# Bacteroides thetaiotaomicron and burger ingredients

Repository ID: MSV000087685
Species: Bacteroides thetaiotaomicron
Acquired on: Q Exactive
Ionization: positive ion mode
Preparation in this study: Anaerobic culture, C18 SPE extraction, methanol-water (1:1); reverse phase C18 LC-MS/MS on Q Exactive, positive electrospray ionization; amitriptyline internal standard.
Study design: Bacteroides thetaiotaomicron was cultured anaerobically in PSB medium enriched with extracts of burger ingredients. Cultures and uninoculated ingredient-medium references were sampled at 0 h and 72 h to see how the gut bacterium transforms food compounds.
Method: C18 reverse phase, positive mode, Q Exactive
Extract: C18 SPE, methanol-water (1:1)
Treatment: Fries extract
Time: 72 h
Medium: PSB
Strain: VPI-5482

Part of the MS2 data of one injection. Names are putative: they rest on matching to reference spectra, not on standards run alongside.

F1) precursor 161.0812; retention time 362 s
129.0547 / 49 C6H9O3+ (CH4O lost), 101.0598 / 100 C5H9O2+ (C2H4O2 lost), 59.0497 / 16 C3H7O+
Identity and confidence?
Likely formula C7H12O4 ([M+H]+, ion C7H13O4+). Estimated probability 0.99.
Chance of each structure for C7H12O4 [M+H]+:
Dimethyl glutarate, COC(=O)CCCC(=O)OC 0.37
Methyl hexanedioate, COC(=O)CCCCC(=O)O 0.04
dimethyl 2-methylbutanedioate, COC(=O)CC(C)C(=O)OC 0.03
something else 0.56

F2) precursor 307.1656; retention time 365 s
307.1657 / 6 C16H23N2O4+ precursor, 289.1550 / 3, 190.1228 / 7, 177.0548 / 100 C10H9O3+ feruloyl acylium, 157.0970 / 3 C7H13N2O2+ (*C(=O)NCCCCNC(C)=O), 145.0286 / 20 C9H5O2+,
131.1180 / 18 C6H15N2O+ (*NCCCCNC(C)=O), 114.0914 / 4 C6H12NO+ (*CCCCNC(C)=O)
What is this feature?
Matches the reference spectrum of N-(4-acetamidobutyl)-3-(4-hydroxy-3-methoxyphenyl)prop-2-enamide. Formula C16H22N2O4, ion [M+H]+, structure COc1cc(C=CC(=O)NCCCCNC(C)=O)ccc1O. Stereochemistry is not determined. Belongs to Phenylpropanoids and polyketides > Cinnamic acids and derivatives.

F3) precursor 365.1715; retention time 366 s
248.1285 / 4, 189.1235 / 23 C8H17N2O3+, 177.0548 / 100 C10H9O3+, 172.0970 / 4 C8H14NO3+, 171.1128 / 4 C8H15N2O2+, 154.0863 / 3,
145.0286 / 22 C9H5O2+
Identity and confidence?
Likely formula C18H24N2O6 ([M+H]+, ion C18H25N2O6+). Class: Cinnamic acids and derivatives. Estimated probability 0.98.
Chance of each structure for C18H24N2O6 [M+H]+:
COc1cc(C=CC(=O)NCCCCNC(=O)CCC(=O)O)ccc1O (in silico) 0.18
something else 0.82

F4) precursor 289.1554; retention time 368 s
289.1551 / 100 C16H21N2O3+ precursor, 271.1448 / 19 C16H19N2O2+ (H2O lost), 246.1127 / 74 C14H16NO3+ (C2H5N lost), 243.1495 / 46 C15H19N2O+ (CH2O2 lost), 243.1134 / 8 C14H15N2O2+ (C2H6O lost), 217.1228 / 4 C14H17O2+ (C2H4N2O lost),
200.1070 / 21 C13H14NO+ (C3H7NO2 lost), 186.1284 / 5 C13H16N+, 181.0492 / 7, 175.0868 / 4 C10H11N2O+, 165.1028 / 5 C9H13N2O+, 165.0547 / 18 C9H9O3+,
160.0759 / 7 C10H10NO+, 158.0602 / 27 C10H8NO+, 147.0440 / 14 C9H7O2+, 144.1021 / 15 C7H14NO2+, 130.0649 / 8 C9H8N+, 123.0440 / 15 C7H7O2+,
119.0492 / 9 C8H7O+, 107.0493 / 10 C7H7O+, 98.0966 / 5 C6H12N+, 82.0654 / 32 C5H8N+
What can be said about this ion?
Likely formula C16H20N2O3 ([M+H]+, ion C16H21N2O3+). Estimated probability 0.79.

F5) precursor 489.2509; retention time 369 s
245.1287 / 100 C14H17N2O2+, 217.1339 / 6 C13H17N2O+, 120.0809 / 19 C8H10N+, 70.0655 / 32 C4H8N+
Which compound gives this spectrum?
Composition C28H33N4O4+; not identified further. Class: Carboxylic acids and derivatives. Estimated probability 1.00.

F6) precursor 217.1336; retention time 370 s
217.1340 / 58 C13H17N2O+ precursor, 199.0868 / 3, 189.1388 / 7 C12H17N2+ (CO lost), 175.0867 / 40 C10H11N2O+ (C3H6 lost), 173.0802 / 3, 172.1122 / 100 C12H14N+ (CH3NO lost),
171.0921 / 5 C11H11N2+ (C2H6O lost), 164.0729 / 4, 158.0604 / 17 C10H8NO+ (C3H9N lost), 157.0760 / 23 C10H9N2+ (C3H8O lost), 155.0707 / 4, 153.0618 / 3,
148.0757 / 4 C9H10NO+ (C4H7N lost), 144.0808 / 4 C10H10N+ (C3H7NO lost), 130.0652 / 12 C9H8N+ (C4H9NO lost), 120.0808 / 20 C8H10N+ (C5H7NO lost), 118.0652 / 21 C8H8N+ (C5H9NO lost), 105.0699 / 5 C8H9+,
100.0394 / 69, 82.0653 / 4, 72.0447 / 15 C3H6NO+, 70.0655 / 29 C4H8N+
What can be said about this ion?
Composition C13H17N2O+; not identified further. Possibly formed in the source. Estimated probability 0.93.

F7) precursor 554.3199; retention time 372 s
326.2078 / 100 C16H28N3O4+, 326.1693 / 6, 229.1551 / 69 C11H21N2O3+, 229.1192 / 4, 213.1230 / 3, 201.1231 / 10 C9H17N2O3+,
130.0495 / 3, 126.0550 / 8 C6H8NO2+, 120.0807 / 4, 116.0709 / 8 C5H10NO2+, 99.8939 / 3, 98.0602 / 5 C5H8NO+,
86.0967 / 16 C5H12N+, 72.0811 / 7 C4H10N+, 70.0655 / 90 C4H8N+
Annotation?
Likely formula C26H43N5O8 ([M+H]+, ion C26H44N5O8+). Class: Polypeptides. Estimated probability 0.98.
Chance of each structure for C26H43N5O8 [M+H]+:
CCC(C)C(NC(=O)C1CCCN1C(=O)C1CCCN1C(=O)C(NC(=O)C(N)CC(=O)O)C(C)CC)C(=O)O (in silico) 0.11
something else 0.89

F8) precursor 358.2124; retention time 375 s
358.2130 / 72 C20H28N3O3+ precursor, 341.1868 / 7 C20H25N2O3+ (NH3 lost), 301.1550 / 45 C17H21N2O3+ (C3H7N lost), 273.1591 / 4, 210.0911 / 9 C14H12NO+, 199.1231 / 12 C13H15N2+,
185.1648 / 4, 182.0967 / 31 C13H12N+, 172.1349 / 4, 172.1122 / 100 C12H14N+, 170.0966 / 4, 170.0601 / 12 C11H8NO+,
144.0809 / 42 C10H10N+, 141.1024 / 14 C7H13N2O+, 130.0653 / 22 C9H8N+, 110.0713 / 6 C5H8N3+, 98.0602 / 16 C5H8NO+, 86.0966 / 24 C5H12N+,
86.0603 / 5 C4H8NO+, 72.0811 / 3, 70.0657 / 7 C4H8N+, 58.0658 / 5 C3H8N+
Best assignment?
Likely formula C20H27N3O3 ([M+H]+, ion C20H28N3O3+). Estimated probability 0.97.

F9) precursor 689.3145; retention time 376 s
588.1710 / 4, 411.1875 / 44, 383.1932 / 8, 340.1508 / 5 C15H22N3O6+, 294.1441 / 7, 279.1342 / 28 C14H19N2O4+,
225.1234 / 23 C11H17N2O3+, 223.1447 / 5 C12H19N2O2+, 197.1288 / 41 C10H17N2O2+, 187.0715 / 3, 159.0765 / 50 C6H11N2O3+, 141.0660 / 5 C6H9N2O2+,
136.0758 / 100 C8H10NO+, 133.0607 / 4, 119.0494 / 4 C8H7O+, 116.0707 / 58 C5H10NO2+, 113.0714 / 3, 88.0394 / 7 C3H6NO2+,
86.0966 / 15 C5H12N+, 84.0445 / 4, 70.0655 / 22 C4H8N+, 70.0291 / 27 C3H4NO+
What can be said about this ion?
Likely formula C32H44N6O11 ([M+H]+, ion C32H45N6O11+). Class: Polypeptides. Estimated probability 0.96.

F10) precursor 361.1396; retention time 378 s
326.1027 / 78 C18H16NO5+ (H2O + NH3 lost), 325.1192 / 6 C18H17N2O4+ (2 H2O lost), 308.0922 / 45 C18H14NO4+ (2 H2O + NH3 lost), 301.1183 / 48 C16H17N2O4+ (C2H4O2 lost), 298.1080 / 20 C17H16NO4+ (CH5NO2 lost), 284.0920 / 100 C16H14NO4+ (C2H7NO2 lost),
283.1079 / 27 C16H15N2O3+ (C2H6O3 lost), 271.1085 / 4, 258.1129 / 48 C15H16NO3+, 256.0971 / 60 C15H14NO3+, 237.1019 / 3, 228.1017 / 8 C14H14NO2+,
212.1074 / 26 C14H14NO+, 182.0968 / 5 C13H12N+, 131.0494 / 10 C9H7O+, 107.0493 / 4 C7H7O+, 103.0542 / 6 C8H7+, 91.0544 / 3,
70.0655 / 3
What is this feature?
C18H21N2O6+ fits the precursor and fragments; [M+H]+ of C18H20N2O6. Structure not assigned.

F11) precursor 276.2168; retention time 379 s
276.2174 / 15 C14H30NO4+ precursor, 258.2068 / 35 C14H28NO3+ (H2O lost), 232.1813 / 11, 215.1646 / 7 C12H23O3+ (C2H7NO lost), 197.1538 / 7 C12H21O2+ (C2H9NO2 lost), 106.0864 / 100 C4H12NO2+,
95.0605 / 4, 88.0758 / 46 C4H10NO+, 70.0655 / 6 C4H8N+
What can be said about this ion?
Likely formula C14H29NO4 ([M+H]+, ion C14H30NO4+). Class: Fatty Acyls. Estimated probability 0.99.

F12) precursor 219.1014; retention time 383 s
219.1015 / 100 C13H15O3+ precursor, 201.0906 / 30 C13H13O2+ (H2O lost), 191.1063 / 7 C12H15O2+ (CO lost), 189.0911 / 89 C12H13O2+ (CH2O lost), 186.0675 / 6, 175.0754 / 8 C11H11O2+ (C2H4O lost),
174.0677 / 29 C11H10O2+•, 170.0729 / 4, 169.0650 / 9 C12H9O+ (CH6O2 lost), 159.0806 / 23 C11H11O+ (C2H4O2 lost), 158.0732 / 5, 157.0649 / 12 C11H9O+ (C2H6O2 lost),
141.0698 / 10 C11H9+ (C2H6O3 lost), 131.0856 / 20 C10H11+ (C3H4O3 lost), 129.0697 / 10 C10H9+ (C3H6O3 lost)
Best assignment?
Composition C13H15O3+; not identified further. Estimated probability 1.00.

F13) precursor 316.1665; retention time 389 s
316.1661 / 40 C17H22N3O3+ precursor, 298.1554 / 100 C17H20N3O2+ (H2O lost), 288.1707 / 10 C16H22N3O2+ (CO lost), 270.1603 / 32 C16H20N3O+ (CH2O2 lost), 243.1495 / 24 C15H19N2O+ (C2H3NO2 lost), 195.1130 / 5 C10H15N2O2+,
185.0714 / 6 C11H9N2O+, 183.1131 / 15 C9H15N2O2+, 175.0867 / 47 C10H11N2O+, 171.1129 / 35 C8H15N2O2+, 158.0603 / 19 C10H8NO+, 157.0763 / 28 C10H9N2+,
155.1181 / 18 C8H15N2O+, 146.0603 / 14 C9H8NO+, 134.0601 / 10 C8H8NO+, 130.0652 / 21 C9H8N+, 127.1231 / 5 C7H15N2+, 126.0913 / 4 C7H12NO+,
99.0553 / 4, 86.0966 / 23 C5H12N+, 70.0655 / 6, 69.0702 / 4
What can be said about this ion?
C17H21N3O3, [M+H]+, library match (level 2). SMILES CC(C)CC1NC(=O)C2CC3(O)c4ccccc4NC3N2C1=O No standard was run, so an isomer is possible. Class: Organoheterocyclic compounds > Indoles and derivatives.

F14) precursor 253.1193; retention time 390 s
253.1185 / 15 C12H17N2O4+ precursor, 239.1029 / 100 C11H15N2O4+ (CH2 lost), 236.0920 / 21 C12H14NO4+ (NH3 lost), 211.1080 / 39 C10H15N2O3+ (C2H2O lost)
What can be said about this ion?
Likely formula C12H16N2O4 ([M+H]+, ion C12H17N2O4+). Estimated probability 0.85.

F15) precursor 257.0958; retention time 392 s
257.0957 / 9 C11H17N2O3S+ precursor, 240.0691 / 9 C11H14NO3S+ (NH3 lost), 214.0898 / 100 C10H16NO2S+ (HNCO lost), 212.0740 / 9 C10H14NO2S+ (CH3NO lost), 211.0905 / 3, 192.9742 / 4,
191.9715 / 3, 168.0843 / 9 C9H14NS+ (C2H3NO3 lost), 166.0864 / 21 C9H12NO2+ (C2H5NOS lost), 164.0708 / 53 C9H10NO2+ (C2H7NOS lost), 163.0867 / 18 C9H11N2O+ (C2H6O2S lost), 140.0706 / 11 C7H10NO2+,
138.0550 / 3, 133.0318 / 63 C5H9O2S+, 127.0391 / 3, 120.0809 / 86 C8H10N+, 87.0265 / 4, 82.0653 / 4 C5H8N+,
61.0111 / 13 C2H5S+
What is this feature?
Likely formula C11H16N2O3S ([M+H]+, ion C11H17N2O3S+). Class: Carboxylic acids and derivatives. Estimated probability 0.98.

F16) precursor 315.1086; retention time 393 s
315.1088 / 100 C15H15N4O4+ precursor, 297.1108 / 2, 283.0828 / 35 C14H11N4O3+ (CH4O lost), 272.1035 / 8 C14H14N3O3+ (HNCO lost), 265.0858 / 2, 258.0875 / 40 C13H12N3O3+ (C2H3NO lost),
230.0929 / 2 C12H12N3O2+ (C3H3NO2 lost), 216.1138 / 7 C12H14N3O+ (C3HNO3 lost), 214.0978 / 11 C12H12N3O+, 184.0870 / 24 C11H10N3+, 159.0919 / 28 C10H11N2+
Which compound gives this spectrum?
Likely formula C15H14N4O4 ([M+H]+, ion C15H15N4O4+). Class: Pteridines and derivatives. Estimated probability 0.97.

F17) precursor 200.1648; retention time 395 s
200.1649 / 7 C11H22NO2+ precursor, 183.1377 / 5 C11H19O2+ (NH3 lost), 182.1538 / 18 C11H20NO+ (H2O lost), 165.1276 / 48 C11H17O+ (H2O + NH3 lost), 147.1169 / 80 C11H15+ (2 H2O + NH3 lost), 137.1328 / 5 C10H17+ (CH5NO2 lost),
123.1169 / 100 C9H15+ (C2H7NO2 lost), 121.1015 / 16 C9H13+ (C2H9NO2 lost), 119.0855 / 8 C9H11+ (C2H11NO2 lost), 117.9596 / 6, 116.9859 / 6, 107.0861 / 12 C8H11+ (C3H11NO2 lost),
105.0701 / 22 C8H9+ (C3H13NO2 lost), 100.0756 / 8 C5H10NO+, 98.9754 / 6, 95.0856 / 11 C7H11+, 91.0544 / 7 C7H7+, 83.0857 / 5 C6H11+,
81.0701 / 57 C6H9+, 69.0703 / 6 C5H9+, 67.0547 / 8 C5H7+, 55.0548 / 6 C4H7+
Best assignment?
Composition C11H22NO2+; not identified further. Estimated probability 0.96.

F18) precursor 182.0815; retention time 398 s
182.0813 / 20 C9H12NO3+ precursor, 168.0657 / 100 C8H10NO3+ (CH2 lost), 140.0707 / 56 C7H10NO2+ (C2H2O lost), 136.1122 / 3
Which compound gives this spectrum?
Likely formula C9H11NO3 ([M+H]+, ion C9H12NO3+). Class: Pyridines and derivatives. Estimated probability 0.93.

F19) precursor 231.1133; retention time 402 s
231.1131 / 100 C13H15N2O2+ precursor, 203.1181 / 15 C12H15N2O+ (CO lost), 203.0838 / 2, 195.1369 / 3, 193.8761 / 1, 186.0919 / 8 C12H12NO+ (CH3NO lost),
177.1272 / 2, 175.0867 / 10 C10H11N2O+ (C3H4O lost), 163.1120 / 1 C11H15O+ (C2N2O lost), 159.1170 / 1 C12H15+ (CN2O2 lost), 158.0971 / 1 C11H12N+ (C2H3NO2 lost), 146.0596 / 1 C9H8NO+ (C4H7NO lost),
135.1168 / 2 C10H15+ (C3N2O2 lost), 131.0495 / 2 C9H7O+, 130.0653 / 6 C9H8N+, 128.8937 / 1, 119.0857 / 1 C9H11+, 109.1014 / 2,
93.0701 / 2 C7H9+, 91.0543 / 13 C7H7+, 84.0445 / 4 C4H6NO+, 81.0703 / 1 C6H9+
What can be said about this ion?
Composition C13H15N2O2+; not identified further. Estimated probability 0.99.
Chance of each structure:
3-benzyl-6-(2-hydroxyethyl)piperazine-2,5-dione, O=C1NC(Cc2ccccc2)C(=O)NC1CCO as [M+H-H2O]+ 0.12
O=C1NC2CCC(=O)N2C1Cc1ccccc1 as [M+H]+ 0.06
something else 0.82

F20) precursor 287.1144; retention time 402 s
287.1136 / 3 C14H15N4O3+ precursor, 273.0985 / 22 C13H13N4O3+ (CH2 lost), 257.1037 / 6 C13H13N4O2+ (CH2O lost), 255.0882 / 10 C13H11N4O2+ (CH4O lost), 243.0882 / 4, 230.0928 / 64 C12H12N3O2+ (C2H3NO lost),
202.0975 / 5 C11H12N3O+ (C3H3NO2 lost), 186.1027 / 18 C11H12N3+, 184.0874 / 3, 175.0868 / 100 C10H11N2O+, 157.0762 / 9 C10H9N2+, 106.0653 / 8 C7H8N+
Identity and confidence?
Likely formula C14H14N4O3 ([M+H]+, ion C14H15N4O3+). Class: Pteridines and derivatives. Estimated probability 0.96.
Chance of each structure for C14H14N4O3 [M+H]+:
10-(methoxymethyl)-7,8-dimethylbenzo[g]pteridine-2,4-dione, COCn1c2nc(=O)[nH]c(=O)c-2nc2cc(C)c(C)cc21 0.32
10-(2-hydroxyethyl)-7,8-dimethylbenzo[g]pteridine-2,4-dione, Cc1cc2nc3c(=O)[nH]c(=O)nc-3n(CCO)c2cc1C 0.08
COCn1c(=O)nc(O)c2nc3cc(C)c(C)cc3nc21 (in silico) 0.04
Cc1cc2c(cc1C)[n+]([O-])c1c(=O)n(C)c(=O)nc-1n2C 0.03
something else 0.53

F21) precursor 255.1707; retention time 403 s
255.1706 / 100 C13H23N2O3+ precursor, 237.1602 / 27 C13H21N2O2+ (H2O lost), 230.0925 / 6, 219.1496 / 47 C13H19N2O+ (2 H2O lost), 207.1495 / 4 C12H19N2O+ (CH4O2 lost), 193.1344 / 4 C11H17N2O+ (C2H6O2 lost),
191.1543 / 14 C12H19N2+ (CH2O2 + H2O lost), 189.1387 / 2 C12H17N2+ (CH6O3 lost), 186.1027 / 1, 179.1062 / 2, 177.1388 / 19 C11H17N2+ (C2H6O3 lost), 175.0868 / 21 C10H11N2O+ (C3H12O2 lost),
165.1389 / 2 C10H17N2+ (C3H6O3 lost), 157.0765 / 5 C10H9N2+ (C3H14O3 lost), 121.0760 / 2 C7H9N2+
Identity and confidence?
Ion C13H23N2O3+; neutral C13H22N2O3, RDBE 4; structure open.

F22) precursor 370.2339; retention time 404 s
255.1700 / 6 C13H23N2O3+, 229.1550 / 21 C11H21N2O3+, 142.0866 / 5 C7H12NO2+, 116.0707 / 94 C5H10NO2+, 114.0914 / 9 C6H12NO+, 86.0966 / 100 C5H12N+,
72.0812 / 6 C4H10N+, 70.0655 / 14 C4H8N+
Best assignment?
Likely formula C18H31N3O5 ([M+H]+, ion C18H32N3O5+). Class: Carboxylic acids and derivatives. Estimated probability 0.99.

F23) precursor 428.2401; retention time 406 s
313.1766 / 7 C15H25N2O5+, 229.1548 / 16 C11H21N2O3+, 200.0917 / 15 C9H14NO4+, 172.0970 / 17 C8H14NO3+, 116.0707 / 42 C5H10NO2+, 89.0599 / 3,
86.0966 / 100 C5H12N+, 72.0812 / 12 C4H10N+, 70.0655 / 14 C4H8N+
Which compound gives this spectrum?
Likely formula C20H33N3O7 ([M+H]+, ion C20H34N3O7+). Class: Carboxylic acids and derivatives. Estimated probability 0.98.
Chance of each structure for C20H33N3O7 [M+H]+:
CCC(C)C(NC(=O)C(NC(=O)CCC(=O)O)C(C)C)C(=O)N1CCCC1C(=O)O (in silico) 0.13
CC(C)CC(NC(=O)C(NC(=O)CCC(=O)O)C(C)C)C(=O)N1CCCC1C(=O)O (in silico) 0.10
something else 0.77

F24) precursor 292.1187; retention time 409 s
292.1181 / 100 C15H18NO5+ precursor, 274.1077 / 26 C15H16NO4+ (H2O lost), 246.1129 / 38 C14H16NO3+ (CH2O2 lost), 232.0973 / 22 C13H14NO3+ (C2H4O2 lost), 228.1020 / 16 C14H14NO2+ (CH2O2 + H2O lost), 227.9386 / 19,
214.0862 / 7 C13H12NO2+ (C2H6O3 lost), 204.1019 / 9 C12H14NO2+ (C3H4O3 lost), 203.0941 / 9 C12H13NO2+•, 202.0867 / 7 C12H12NO2+ (C3H6O3 lost), 186.0914 / 15 C12H12NO+, 176.0713 / 6 C10H10NO2+,
168.0806 / 7 C12H10N+, 158.0970 / 6 C11H12N+, 156.0807 / 8 C11H10N+, 139.0753 / 6 C8H11O2+, 131.0494 / 19 C9H7O+, 125.0473 / 33 C6H7NO2+•,
114.0551 / 7 C5H8NO2+, 105.0701 / 6 C8H9+, 103.0542 / 10 C8H7+, 102.0913 / 7 C5H12NO+
What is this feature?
Composition C15H18NO5+; not identified further. Estimated probability 1.00.

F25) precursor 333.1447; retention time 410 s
333.1433 / 4 C17H21N2O5+ precursor, 287.1393 / 11 C16H19N2O3+ (CH2O2 lost), 168.0658 / 90 C8H10NO3+, 166.0865 / 41 C9H12NO2+, 140.0707 / 44 C7H10NO2+, 120.0809 / 100 C8H10N+,
112.0755 / 3, 69.0703 / 11 C5H9+
Annotation?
Composition C17H21N2O5+; not identified further. Class: Carboxylic acids and derivatives. Estimated probability 0.99.
